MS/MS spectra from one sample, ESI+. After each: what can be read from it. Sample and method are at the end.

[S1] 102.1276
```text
57.045 = 11.2
58.066 = 100.0 (C3H8N+ loss of C3H8)
63.926 = 7.0
77.038 = 13.4
```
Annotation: Ion C6H16N+, likely [M+H]+ of C6H15N; structure open. Class: Organonitrogen compounds. Retention 3.1 min.
Structure candidates for C6H15N [M+H]+, most likely first: Triethylamine, CCN(CC)CC (0.37); Dipropylamine, CCCNCCC (0.09); 1,3-Dimethylbutylamine, CC(C)CC(C)N (0.09); N,N-dimethylbutylamine, CCCCN(C)C (0.07); other (0.38)

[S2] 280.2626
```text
55.053 = 100.0 (C4H7+)
57.069 = 28.2 (C4H9+)
67.054 = 36.2 (C5H7+)
68.056 = 10.3
69.068 = 32.9
79.053 = 15.1 (C6H7+)
81.068 = 41.1
83.086 = 16.6 (C6H11+)
95.086 = 21.0 (C7H11+)
109.100 = 12.5 (C8H13+)
```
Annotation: Composition C18H34NO+; not identified further. Retention 3.2 min.

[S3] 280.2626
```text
55.054 = 100.0 (C4H7+)
57.070 = 21.9 (C4H9+)
67.053 = 48.7 (C5H7+)
69.070 = 38.3 (C5H9+)
72.078 = 9.5
81.070 = 26.5 (C6H9+)
83.082 = 9.0
84.081 = 11.0 (C5H10N+)
93.073 = 9.0
109.098 = 14.8
```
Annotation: Composition C18H34NO+; not identified further. Retention 3.2 min.

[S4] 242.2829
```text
55.054 = 9.6 (C4H7+)
57.070 = 100.0 (C4H9+)
71.086 = 5.4 (C5H11+)
82.998 = 10.0
91.054 = 15.0
131.047 = 5.7
131.087 = 11.7
147.045 = 4.6
203.845 = 6.1
```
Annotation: Composition C16H36N+; not identified further. Class: Organonitrogen compounds. Retention 3.2 min.

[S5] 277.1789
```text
55.017 = 43.6 (C3H3O+)
67.052 = 27.2
69.069 = 15.0 (C5H9+)
79.054 = 36.7 (C6H7+)
81.070 = 100.0 (C6H9+)
83.083 = 13.1
91.053 = 21.5 (C7H7+)
95.084 = 15.6 (C7H11+)
105.067 = 24.5
110.033 = 11.8
```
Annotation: Composition C17H25O3+; not identified further. Retention 3.3 min.

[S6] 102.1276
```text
51.021 = 18.4
58.065 = 100.0 (C3H8N+ loss of C3H8)
59.067 = 26.4
67.923 = 9.2
78.046 = 12.9
```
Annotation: Ion C6H16N+, likely [M+H]+ of C6H15N; structure open. Class: Organonitrogen compounds. Retention 3.3 min.
Structure candidates for C6H15N [M+H]+, most likely first: Triethylamine, CCN(CC)CC (0.36); Dipropylamine, CCCNCCC (0.11); 1,3-Dimethylbutylamine, CC(C)CC(C)N (0.10); N,N-dimethylbutylamine, CCCCN(C)C (0.09); other (0.34)

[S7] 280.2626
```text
55.054 = 100.0 (C4H7+)
56.056 = 15.5
57.070 = 31.3 (C4H9+)
67.055 = 63.8 (C5H7+)
69.070 = 49.9 (C5H9+)
70.064 = 29.0 (C4H8N+)
79.053 = 19.7 (C6H7+)
81.070 = 62.2 (C6H9+)
91.054 = 17.7 (C7H7+)
95.084 = 40.0 (C7H11+)
```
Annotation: Composition C18H34NO+; not identified further. Retention 3.3 min.

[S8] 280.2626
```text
55.017 = 20.3 (C3H3O+)
55.053 = 100.0 (C4H7+)
67.053 = 78.3 (C5H7+)
69.068 = 44.7
79.055 = 14.7 (C6H7+)
81.068 = 57.3 (C6H9+)
93.069 = 11.3 (C7H9+)
95.085 = 26.5 (C7H11+)
97.062 = 16.0
105.068 = 10.0 (C8H9+)
```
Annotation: Composition C18H34NO+; not identified further. Retention 3.3 min.

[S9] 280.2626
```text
55.054 = 100.0 (C4H7+)
57.069 = 25.5 (C4H9+)
67.053 = 32.9 (C5H7+)
69.068 = 52.9 (C5H9+)
81.069 = 35.5 (C6H9+)
83.083 = 9.0
91.054 = 10.9 (C7H7+)
95.086 = 28.4 (C7H11+)
96.086 = 16.6
105.068 = 10.8
```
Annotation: Composition C18H34NO+; not identified further. Retention 3.3 min.

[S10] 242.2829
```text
55.051 = 8.5
57.070 = 100.0 (C4H9+)
58.076 = 9.1
71.086 = 20.3 (C5H11+)
77.015 = 4.8
91.054 = 4.9
105.069 = 9.6
107.085 = 6.9
118.921 = 8.3
143.084 = 12.7
```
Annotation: Composition C16H36N+; not identified further. Class: Organonitrogen compounds. Retention 3.3 min.

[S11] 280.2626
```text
55.053 = 100.0 (C4H7+)
57.069 = 21.2 (C4H9+)
67.053 = 91.8 (C5H7+)
69.069 = 44.2 (C5H9+)
81.069 = 72.0 (C6H9+)
83.083 = 30.3
91.053 = 16.2 (C7H7+)
93.070 = 22.6 (C7H9+)
95.085 = 77.9 (C7H11+)
105.072 = 13.2
```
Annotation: Composition C18H34NO+; not identified further. Retention 3.3 min.

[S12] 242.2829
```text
54.032 = 7.0
55.019 = 9.9
57.070 = 100.0 (C4H9+)
58.072 = 9.3
71.089 = 14.4
77.036 = 9.7
79.054 = 12.3
93.071 = 5.6
95.090 = 4.2
103.053 = 8.3
```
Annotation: Composition C16H36N+; not identified further. Class: Organonitrogen compounds. Retention 3.3 min.

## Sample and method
Source given for the study: Marine sponges, algae and tunicates
Study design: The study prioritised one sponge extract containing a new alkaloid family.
Method: UPLC-QTOF MS/MS, Agilent 6545
Material: marine sponge n-BuOH extract
Extract: n-BuOH partition of EtOH extract
Study: Marine Specimens Lab
